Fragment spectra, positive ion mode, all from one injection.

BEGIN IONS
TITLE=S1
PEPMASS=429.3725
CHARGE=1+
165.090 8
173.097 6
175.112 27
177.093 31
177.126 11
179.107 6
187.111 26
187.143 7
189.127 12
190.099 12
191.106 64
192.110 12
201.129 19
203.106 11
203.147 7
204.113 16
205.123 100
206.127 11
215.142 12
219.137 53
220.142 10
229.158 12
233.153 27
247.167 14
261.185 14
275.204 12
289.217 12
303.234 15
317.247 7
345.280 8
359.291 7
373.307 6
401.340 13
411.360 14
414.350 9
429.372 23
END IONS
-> Main product ions: 205.123 C13H17O2+, 191.106 C12H15O2+. The ion is C29H49O2+. Confidence 0.91. tR 602 s.

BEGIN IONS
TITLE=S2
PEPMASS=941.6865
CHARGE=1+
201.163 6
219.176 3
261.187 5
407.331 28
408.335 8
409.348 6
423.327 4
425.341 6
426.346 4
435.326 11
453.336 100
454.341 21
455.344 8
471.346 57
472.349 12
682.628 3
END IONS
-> Fragment formulas: 471.346 C30H47O4+, 453.336 C30H45O3+. The ion is C60H93O8+. Likely class: Prenol lipids. Confidence 0.95. tR 462 s.

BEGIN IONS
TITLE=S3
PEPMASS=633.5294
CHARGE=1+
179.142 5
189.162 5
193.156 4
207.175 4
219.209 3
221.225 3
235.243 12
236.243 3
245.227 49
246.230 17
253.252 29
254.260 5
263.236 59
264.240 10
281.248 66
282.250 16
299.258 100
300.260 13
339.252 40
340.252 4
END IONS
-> Assigned ions: 299.258 C18H35O3+, 281.248 C18H33O2+, 263.236 C18H31O+. The ion is C36H73O8+. Likely class: Fatty Acyls. Confidence 0.95. tR 375 s.

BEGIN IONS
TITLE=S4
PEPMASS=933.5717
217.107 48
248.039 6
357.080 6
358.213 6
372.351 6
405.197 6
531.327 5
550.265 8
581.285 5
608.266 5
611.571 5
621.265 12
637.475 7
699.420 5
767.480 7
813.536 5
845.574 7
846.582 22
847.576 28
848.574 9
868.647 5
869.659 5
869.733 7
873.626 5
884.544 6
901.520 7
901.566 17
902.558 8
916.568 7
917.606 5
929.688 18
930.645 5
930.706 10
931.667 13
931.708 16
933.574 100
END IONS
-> No confident match or formula. tR 722 s.

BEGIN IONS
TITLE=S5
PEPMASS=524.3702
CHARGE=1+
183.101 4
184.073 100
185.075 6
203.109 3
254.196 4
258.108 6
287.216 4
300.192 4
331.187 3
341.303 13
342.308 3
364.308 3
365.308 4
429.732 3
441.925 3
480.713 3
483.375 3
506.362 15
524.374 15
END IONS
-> The ion is C26H55NO7P+. Likely class: Glycerophospholipids. Confidence 1.00. tR 430 s.

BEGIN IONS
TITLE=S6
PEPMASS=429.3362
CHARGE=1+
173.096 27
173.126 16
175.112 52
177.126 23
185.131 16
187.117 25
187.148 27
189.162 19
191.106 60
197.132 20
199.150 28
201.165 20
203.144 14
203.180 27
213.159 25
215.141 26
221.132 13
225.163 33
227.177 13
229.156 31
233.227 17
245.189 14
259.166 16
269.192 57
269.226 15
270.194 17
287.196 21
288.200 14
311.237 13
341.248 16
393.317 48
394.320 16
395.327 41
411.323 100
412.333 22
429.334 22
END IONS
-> Main product ions: 411.323 C28H43O2+, 191.106 C12H15O2+. The ion is C28H45O3+. Confidence 1.00. tR 535 s.

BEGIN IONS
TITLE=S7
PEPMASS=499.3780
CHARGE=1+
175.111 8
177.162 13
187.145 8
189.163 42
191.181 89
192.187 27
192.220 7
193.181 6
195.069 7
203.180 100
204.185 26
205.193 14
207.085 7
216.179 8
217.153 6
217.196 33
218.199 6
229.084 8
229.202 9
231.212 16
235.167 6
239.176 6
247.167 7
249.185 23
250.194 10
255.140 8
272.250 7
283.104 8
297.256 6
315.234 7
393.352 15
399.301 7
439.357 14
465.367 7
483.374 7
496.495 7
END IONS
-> Fragment formulas: 217.196 C16H25+, 203.180 C15H23+, 189.163 C14H21+. The ion is C32H51O4+. Likely class: Prenol lipids. Confidence 1.00. tR 523 s.

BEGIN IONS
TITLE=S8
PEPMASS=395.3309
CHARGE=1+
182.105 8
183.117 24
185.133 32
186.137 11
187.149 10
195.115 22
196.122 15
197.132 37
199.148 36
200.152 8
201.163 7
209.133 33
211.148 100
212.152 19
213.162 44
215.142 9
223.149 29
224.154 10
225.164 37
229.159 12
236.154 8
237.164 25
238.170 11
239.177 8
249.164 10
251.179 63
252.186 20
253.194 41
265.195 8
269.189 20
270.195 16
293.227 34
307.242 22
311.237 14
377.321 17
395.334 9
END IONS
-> The ion is C28H43O+. Confidence 1.00. tR 535 s.
Ranked candidates for C28H42O [M+H]+: CC(C)C(C)C=CC(C)C1CC=C2C3=C(CCC21C)C1(C)CCC(O)CC1=CC3 0.11; something else 0.89

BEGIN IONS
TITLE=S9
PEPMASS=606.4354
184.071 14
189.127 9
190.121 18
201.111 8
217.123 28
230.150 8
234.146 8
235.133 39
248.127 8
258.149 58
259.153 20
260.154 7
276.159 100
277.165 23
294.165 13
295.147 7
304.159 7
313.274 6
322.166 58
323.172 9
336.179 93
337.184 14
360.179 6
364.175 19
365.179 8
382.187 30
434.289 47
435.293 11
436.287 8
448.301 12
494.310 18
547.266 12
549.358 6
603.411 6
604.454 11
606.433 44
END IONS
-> No annotation. tR 564 s.

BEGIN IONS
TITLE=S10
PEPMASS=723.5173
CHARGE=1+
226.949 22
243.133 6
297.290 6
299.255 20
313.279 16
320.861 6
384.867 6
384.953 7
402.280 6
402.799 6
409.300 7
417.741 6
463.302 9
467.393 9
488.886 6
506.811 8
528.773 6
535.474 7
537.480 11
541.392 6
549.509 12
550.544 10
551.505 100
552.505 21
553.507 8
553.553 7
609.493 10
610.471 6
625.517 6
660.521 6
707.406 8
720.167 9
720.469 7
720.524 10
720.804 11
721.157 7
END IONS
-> Main product ions: 625.517 C34H74O7P+, 553.553 C36H73O3+, 551.505 C35H67O4+, 535.474 C34H63O4+. Likely formula C38H75O10P ([M+H]+, ion C38H76O10P+). Likely class: Glycerophospholipids. Confidence 1.00. tR 728 s.

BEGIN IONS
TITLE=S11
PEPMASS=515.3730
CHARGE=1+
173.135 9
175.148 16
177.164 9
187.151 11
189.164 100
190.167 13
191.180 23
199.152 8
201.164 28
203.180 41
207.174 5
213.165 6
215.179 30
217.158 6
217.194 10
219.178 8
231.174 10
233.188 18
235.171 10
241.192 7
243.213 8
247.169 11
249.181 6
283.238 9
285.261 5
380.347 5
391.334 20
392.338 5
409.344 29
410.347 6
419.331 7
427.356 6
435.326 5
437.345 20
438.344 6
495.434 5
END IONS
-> Likely formula C32H50O5 ([M+H]+, ion C32H51O5+). Likely class: Prenol lipids. Confidence 0.95. tR 471 s.

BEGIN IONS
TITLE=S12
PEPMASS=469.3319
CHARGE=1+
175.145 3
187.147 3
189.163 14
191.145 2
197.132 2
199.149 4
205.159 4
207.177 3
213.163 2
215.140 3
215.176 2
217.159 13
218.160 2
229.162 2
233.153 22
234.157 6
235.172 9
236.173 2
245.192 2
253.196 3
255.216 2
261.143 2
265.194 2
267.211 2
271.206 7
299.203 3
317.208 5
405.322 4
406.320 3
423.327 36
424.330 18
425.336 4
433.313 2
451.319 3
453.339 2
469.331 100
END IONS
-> The ion is C30H45O4+. Confidence 1.00. tR 422 s.

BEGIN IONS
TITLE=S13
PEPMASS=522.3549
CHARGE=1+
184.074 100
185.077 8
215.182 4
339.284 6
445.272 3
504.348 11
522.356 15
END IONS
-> The ion is C26H53NO7P+. Likely class: Glycerophospholipids. Confidence 1.00. tR 403 s.

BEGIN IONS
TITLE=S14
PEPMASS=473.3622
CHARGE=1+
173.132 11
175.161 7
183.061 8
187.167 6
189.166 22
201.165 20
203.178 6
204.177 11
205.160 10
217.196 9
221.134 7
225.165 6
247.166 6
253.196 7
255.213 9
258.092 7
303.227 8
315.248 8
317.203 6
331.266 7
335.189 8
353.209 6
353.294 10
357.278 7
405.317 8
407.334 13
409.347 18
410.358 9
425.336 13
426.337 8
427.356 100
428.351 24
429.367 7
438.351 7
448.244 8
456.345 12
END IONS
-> The ion is C30H49O4+. Likely class: Prenol lipids. Confidence 1.00. tR 433 s.
Ranked candidates for C30H48O4 [M+H]+: Corosolic acid, CC1CCC2(C(=O)O)CCC3(C)C(=CCC4C5(C)CC(O)C(O)C(C)(C)C5CCC43C)C2C1C 0.05; Maslinic acid, CC1(C)CCC2(C(=O)O)CCC3(C)C(=CCC4C5(C)CC(O)C(O)C(C)(C)C5CCC43C)C2C1 0.05; alphitolic acid, C=C(C)C1CCC2(C(=O)O)CCC3(C)C(CCC4C5(C)CC(O)C(O)C(C)(C)C5CCC43C)C12 0.05; something else 0.85

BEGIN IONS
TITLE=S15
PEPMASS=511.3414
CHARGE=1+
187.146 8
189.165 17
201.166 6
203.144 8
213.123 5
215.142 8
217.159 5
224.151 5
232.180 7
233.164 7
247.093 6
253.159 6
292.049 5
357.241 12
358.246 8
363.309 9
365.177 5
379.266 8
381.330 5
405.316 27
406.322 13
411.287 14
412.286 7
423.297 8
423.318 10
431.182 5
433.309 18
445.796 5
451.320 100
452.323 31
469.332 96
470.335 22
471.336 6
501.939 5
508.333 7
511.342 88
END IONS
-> The ion is C32H47O5+. Confidence 0.94. tR 415 s.

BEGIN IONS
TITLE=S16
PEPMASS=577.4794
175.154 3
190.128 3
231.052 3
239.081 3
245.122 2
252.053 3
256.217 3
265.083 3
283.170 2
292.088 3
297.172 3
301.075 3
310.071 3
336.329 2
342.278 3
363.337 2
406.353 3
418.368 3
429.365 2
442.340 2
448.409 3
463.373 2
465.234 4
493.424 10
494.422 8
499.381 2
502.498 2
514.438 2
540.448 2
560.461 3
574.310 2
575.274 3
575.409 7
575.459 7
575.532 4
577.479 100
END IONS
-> No confident match or formula. tR 570 s.

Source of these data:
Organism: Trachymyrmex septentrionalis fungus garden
Instrument: maXis
Study design: Fungus garden samples from the ant Trachymyrmex septentrionalis were collected at several sites and extracted for untargeted LC-MS/MS. The data serve as a test set for the Network Annotation Propagation tool, with no experimental comparison.
Method: C18 reversed phase, ESI, maXis Q-TOF
Extract: dichloromethane/methanol
Material: fungus garden
Dataset: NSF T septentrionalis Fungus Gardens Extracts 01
